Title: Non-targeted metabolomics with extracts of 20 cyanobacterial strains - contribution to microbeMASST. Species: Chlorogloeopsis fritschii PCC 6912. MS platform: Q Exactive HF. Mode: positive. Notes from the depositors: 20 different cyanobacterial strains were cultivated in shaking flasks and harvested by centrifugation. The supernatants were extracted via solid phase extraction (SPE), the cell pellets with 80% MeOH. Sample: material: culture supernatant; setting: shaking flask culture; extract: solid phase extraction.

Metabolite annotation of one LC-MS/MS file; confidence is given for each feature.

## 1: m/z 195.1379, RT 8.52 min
ms2 = [(55.055,15,"C4H7+"),(67.055,57,"C5H7+"),(69.070,17,"C5H9+"),(79.055,28,"C6H7+"),(81.034,14,"C5H5O+"),(81.070,100,"C6H9+"),(83.050,12,"C5H7O+"),(83.086,12,"C6H11+"),(91.055,27,"C7H7+"),(93.070,59,"C7H9+"),(95.086,45,"C7H11+"),(97.065,12,"C6H9O+"),(107.086,33,"C8H11+"),(117.070,12,"C9H9+"),(121.101,16,"C9H13+"),(131.085,14,"C10H11+"),(133.101,35,"C10H13+"),(135.117,57,"C10H15+"),(149.133,26,"C11H17+"),(159.117,24,"C12H15+"),(177.127,19,"C12H17O+"),(195.138,31,"precursor")]
Annotation: Ion formula C12H19O2+; adduct and structure open.

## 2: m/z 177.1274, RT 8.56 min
ms2 = [(67.055,14,"C5H7+"),(69.071,8,"C5H9+"),(79.055,17,"C6H7+"),(81.070,27,"C6H9+"),(83.086,5,"C6H11+"),(91.055,13,"C7H7+"),(93.070,40,"C7H9+"),(95.086,23,"C7H11+"),(105.070,10,"C8H9+"),(107.086,29,"C8H11+"),(109.102,6,"C8H13+"),(117.070,14,"C9H9+"),(119.086,5,"C9H11+"),(121.101,36,"C9H13+"),(131.086,19,"C10H11+"),(133.101,24,"C10H13+"),(135.081,6,"C9H11O+"),(135.117,18,"C10H15+"),(149.096,6,"C10H13O+"),(149.133,16,"C11H17+"),(159.117,38,"C12H15+"),(177.127,100,"precursor")]
Annotation: Ion formula C12H17O+; adduct and structure open. May be an in-source fragment. Possibly an in-source product of 1.

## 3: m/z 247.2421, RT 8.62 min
ms2 = [(55.055,17,"C4H7+"),(57.071,24,"C4H9+"),(67.055,20,"C5H7+"),(69.071,51,"C5H9+"),(79.055,15,"C6H7+"),(81.070,80,"C6H9+"),(83.086,32,"C6H11+"),(93.070,49,"C7H9+"),(95.086,100,"C7H11+"),(97.102,17,"C7H13+"),(107.086,69,"C8H11+"),(109.102,76,"C8H13+"),(121.101,81,"C9H13+"),(123.117,28,"C9H15+"),(135.117,68,"C10H15+"),(137.133,17,"C10H17+"),(149.133,67,"C11H17+"),(163.148,47,"C12H19+"),(177.164,27,"C13H21+"),(191.179,30,"C14H23+"),(219.138,22),(247.242,83,"precursor")]
Annotation: Ion formula C18H31+; adduct and structure open.

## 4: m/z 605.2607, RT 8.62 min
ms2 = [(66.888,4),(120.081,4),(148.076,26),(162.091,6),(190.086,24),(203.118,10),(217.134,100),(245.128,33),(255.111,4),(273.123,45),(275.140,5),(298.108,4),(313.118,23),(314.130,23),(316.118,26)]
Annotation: Unassigned.

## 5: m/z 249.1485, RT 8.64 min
ms2 = [(55.055,6,"C4H7+"),(67.055,9,"C5H7+"),(69.071,14,"C5H9+"),(81.070,16,"C6H9+"),(93.070,11,"C7H9+"),(95.086,19,"C7H11+"),(105.070,17,"C8H9+"),(107.086,10,"C8H11+"),(109.101,10,"C8H13+"),(113.024,8),(119.086,12,"C9H11+"),(121.101,15,"C9H13+"),(133.065,10,"C9H9O+"),(133.101,9,"C10H13+"),(147.081,12,"C10H11O+"),(161.132,17,"C12H17+"),(179.070,100,"C10H11O3+"),(185.133,9),(193.086,16,"C11H13O3+"),(203.143,44,"C14H19O+"),(231.138,18,"C15H19O2+"),(249.149,54,"precursor")]
Annotation: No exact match. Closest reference: Alloalantolactone, C=C1C(=O)OC2CC3(C)CCCC(C)=C3CC12 ([M+H]+ 233.1536), shifted by +15.9949 (+O). Ion C15H21O3+, neutral C15H20O3. The scaffold is a hypothesis.

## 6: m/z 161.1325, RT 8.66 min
ms2 = [(55.055,5,"C4H7+"),(67.055,4,"C5H7+"),(69.070,6,"C5H9+"),(78.950,3),(79.055,6,"C6H7+"),(81.070,7,"C6H9+"),(91.055,17,"C7H7+"),(93.070,7,"C7H9+"),(105.070,41,"C8H9+"),(107.086,3,"C8H11+"),(114.971,3),(119.086,58,"C9H11+"),(121.102,4,"C9H13+"),(131.086,3,"C10H11+"),(133.065,24),(133.101,52,"C10H13+"),(137.987,8),(143.086,6),(146.073,4),(146.109,3),(159.117,5),(161.133,100,"precursor")]
Annotation: Ion formula C12H17+; adduct and structure open.
Possible structures for C12H18O [M+H-H2O]+ (probability): 1-ethenyl-2-methyl-5-prop-1-en-2-ylcyclohex-2-en-1-ol, C=CC1(O)CC(C(=C)C)CC=C1C, p=0.08; CC1(C)C2CC=C(C3(O)CC3)C1C2, p=0.07; 3-(6,6-dimethyl-2-bicyclo[3.1.1]hept-2-enyl)prop-2-en-1-ol, CC1(C)C2CC=C(C=CCO)C1C2, p=0.04; 4,7-dimethyl-2,3,4,4a,5,6-hexahydronaphthalen-2-ol, CC1=CC2=CC(O)CC(C)C2CC1, p=0.03; none of these, p=0.78

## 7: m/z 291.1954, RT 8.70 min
ms2 = [(67.055,17,"C5H7+"),(69.070,16,"C5H9+"),(79.055,16,"C6H7+"),(81.070,36,"C6H9+"),(91.055,16,"C7H7+"),(93.070,27,"C7H9+"),(95.086,29,"C7H11+"),(105.070,32,"C8H9+"),(107.086,29,"C8H11+"),(109.102,19,"C8H13+"),(119.086,81,"C9H11+"),(121.101,22,"C9H13+"),(131.086,16,"C10H11+"),(133.101,45,"C10H13+"),(135.080,18,"C9H11O+"),(147.117,17,"C11H15+"),(161.096,56,"C11H13O+"),(173.132,18,"C13H17+"),(175.112,18,"C12H15O+"),(245.190,29,"C17H25O+"),(273.185,100,"C18H25O2+"),(291.195,30,"precursor")]
Annotation: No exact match. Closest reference: FA 18:4;O ([M+H-H2O]+ 275.2006), shifted by +15.9949 (+O). Ion formula C18H27O3+. Most simply an extra oxygen (hydroxylated or oxidized form), position undetermined. The scaffold is a hypothesis.

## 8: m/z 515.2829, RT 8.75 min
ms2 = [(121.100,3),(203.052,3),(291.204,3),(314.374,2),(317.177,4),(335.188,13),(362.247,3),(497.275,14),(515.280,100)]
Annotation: Unassigned.

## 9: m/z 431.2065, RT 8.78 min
ms2 = [(74.097,4),(79.055,4,"C6H7+"),(91.055,3),(105.070,3),(107.086,28,"C8H11+"),(119.086,100,"C9H11+"),(133.065,5,"C9H9O+"),(135.081,33,"C9H11O+")]
Annotation: Ion formula C24H31O7+; adduct and structure open.

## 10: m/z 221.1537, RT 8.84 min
ms2 = [(69.070,21,"C5H9+"),(73.047,23),(81.070,12,"C6H9+"),(91.058,35),(93.070,11,"C7H9+"),(95.086,18,"C7H11+"),(107.086,14,"C8H11+"),(109.102,9,"C8H13+"),(119.086,22,"C9H11+"),(121.101,19,"C9H13+"),(133.101,17,"C10H13+"),(135.117,12,"C10H15+"),(147.117,10,"C11H15+"),(151.075,5,"C9H11O2+"),(153.091,7,"C9H13O2+"),(161.133,6,"C12H17+"),(165.091,8,"C10H13O2+"),(175.148,100,"C13H19+"),(177.164,10,"C13H21+"),(193.159,15,"C13H21O+"),(203.143,9,"C14H19O+"),(221.154,44,"precursor")]
Annotation: Ion formula C14H21O2+; adduct and structure open.

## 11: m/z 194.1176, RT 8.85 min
ms2 = [(57.034,2,"C3H5O+"),(58.066,1,"C3H8N+"),(93.070,1,"C7H9+"),(107.086,1,"C8H11+"),(121.065,1,"C8H9O+"),(121.101,1,"C9H13+"),(123.068,1),(124.076,1,"C7H10NO+"),(131.086,2,"C10H11+"),(135.044,2,"C8H7O2+"),(137.084,2),(138.091,19,"C8H12NO+"),(148.112,1,"C10H14N+"),(149.096,5,"C10H13O+"),(151.099,1),(161.084,1),(165.079,4,"C9H11NO2+•"),(166.123,9,"C10H16NO+"),(174.092,1),(176.107,22,"C11H14NO+"),(177.091,3,"C11H13O2+"),(194.118,100,"precursor")]
Annotation: C11H16NO2+; most likely C11H15NO2 as [M+H]+. No structure assigned.

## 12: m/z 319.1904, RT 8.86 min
ms2 = [(67.055,11,"C5H7+"),(69.071,15,"C5H9+"),(81.070,19,"C6H9+"),(93.070,13,"C7H9+"),(95.050,15,"C6H7O+"),(95.086,15,"C7H11+"),(107.086,16,"C8H11+"),(109.065,100,"C7H9O+"),(109.102,46,"C8H13+"),(111.044,19,"C6H7O2+"),(121.102,16,"C9H13+"),(133.102,10,"C10H13+"),(135.117,10,"C10H15+"),(139.039,13,"C7H7O3+"),(147.117,11,"C11H15+"),(155.070,23,"C8H11O3+"),(163.112,11,"C11H15O+"),(165.127,37,"C11H17O+"),(179.070,33,"C10H11O3+"),(191.143,13,"C13H19O+"),(301.179,12),(319.189,14,"precursor")]
Annotation: Ion formula C19H27O4+; adduct and structure open.
